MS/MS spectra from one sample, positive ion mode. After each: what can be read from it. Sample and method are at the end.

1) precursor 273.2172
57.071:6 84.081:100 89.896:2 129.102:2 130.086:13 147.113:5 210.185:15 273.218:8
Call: Ion C14H29N2O3+, likely [M+H]+ of C14H28N2O3; structure open. Likely class: Carboxylic acids and derivatives. Confidence 0.99. Eluted at 367 s.
Peak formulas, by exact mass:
  57.071 C4H9+
  84.081 C5H10N+
  130.086 C6H12NO2+
  147.113 C6H15N2O2+
  210.185 C13H24NO+
  273.218 precursor
Ranked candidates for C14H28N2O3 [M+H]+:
  N(6)-(Octanoyl)lysine, CCCCCCCC(=O)NCCCCC(N)C(=O)O 30%
  Lys-C8:0, CCCCCCCC(=O)NC(CCCCN)C(=O)O 15%
  not listed 55%

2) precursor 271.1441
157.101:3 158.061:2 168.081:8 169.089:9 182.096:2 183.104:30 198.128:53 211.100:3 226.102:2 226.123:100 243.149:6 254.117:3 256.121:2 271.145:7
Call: Ion C16H19N2O2+, likely [M+H]+ of C16H18N2O2; structure open. Confidence 0.90. Eluted at 373 s.
Peak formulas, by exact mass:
  168.081 C12H10N+
  183.104 C13H13N+•
  198.128 C14H16N+
  226.123 C15H16NO+
  271.145 precursor
Ranked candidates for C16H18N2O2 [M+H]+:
  CC1=CC(C)(C)N2C(=O)C(NC=O)c3cc(C)cc1c32 7%
  CC(=CCc1ccc2c(c1)NC(=O)C2=C(C)C)C(N)=O 7%
  CC1=CC(C)(C)N2C(=O)C(NC=O)c3c(C)ccc1c32 7%
  not listed 79%

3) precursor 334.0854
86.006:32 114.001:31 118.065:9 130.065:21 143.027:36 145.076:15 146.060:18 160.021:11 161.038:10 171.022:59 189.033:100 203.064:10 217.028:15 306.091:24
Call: Ion C15H16N3O4S+, likely [M+H]+ of C15H15N3O4S; structure open. Likely class: Carboxylic acids and derivatives. Confidence 0.87. Eluted at 364 s.
Peak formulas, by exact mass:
  86.006 C3H4NS+
  114.001 C4H4NOS+
  118.065 C8H8N+
  130.065 C9H8N+
  143.027 C5H7N2OS+
  145.076 C9H9N2+
  146.060 C9H8NO+
  160.021 C9H6NS+
  171.022 C6H7N2O2S+
  189.033 C6H9N2O3S+
  203.064 C11H11N2S+
  306.091 C14H16N3O3S+
Ranked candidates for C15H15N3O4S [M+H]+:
  O=C(O)CNC(=O)C1CSC(c2c[nH]c3ccccc23)C(=O)N1 (in silico) 15%
  O=CN1C(C(=O)NCC(=O)O)CSC1c1c[nH]c2ccccc12 (in silico) 3%
  not listed 82%

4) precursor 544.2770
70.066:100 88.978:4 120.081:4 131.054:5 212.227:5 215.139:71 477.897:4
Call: Unassigned. Eluted at 367 s.

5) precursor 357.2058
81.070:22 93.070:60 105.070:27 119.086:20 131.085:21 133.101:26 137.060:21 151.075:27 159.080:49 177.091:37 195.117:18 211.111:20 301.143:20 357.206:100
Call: The ion is C22H29O4+. Confidence 1.00. Eluted at 365 s.
Peak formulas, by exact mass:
  81.070 C6H9+
  93.070 C7H9+
  105.070 C8H9+
  119.086 C9H11+
  131.085 C10H11+
  133.101 C10H13+
  137.060 C8H9O2+
  151.075 C9H11O2+
  159.080 C11H11O+
  177.091 C11H13O2+
  195.117 C15H15+
  357.206 precursor

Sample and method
Source: Synechococcus elongatus PCC 7942
Instrument: Q Exactive HF
Preparation in this study: Shaking flask cultures centrifuged; supernatant extracted by SPE, cell pellet extracted with 80% methanol; Q Exactive HF non-targeted LC-MS/MS.
Sample: material: culture supernatant; extract: solid phase extraction; setting: shaking flask culture
Title: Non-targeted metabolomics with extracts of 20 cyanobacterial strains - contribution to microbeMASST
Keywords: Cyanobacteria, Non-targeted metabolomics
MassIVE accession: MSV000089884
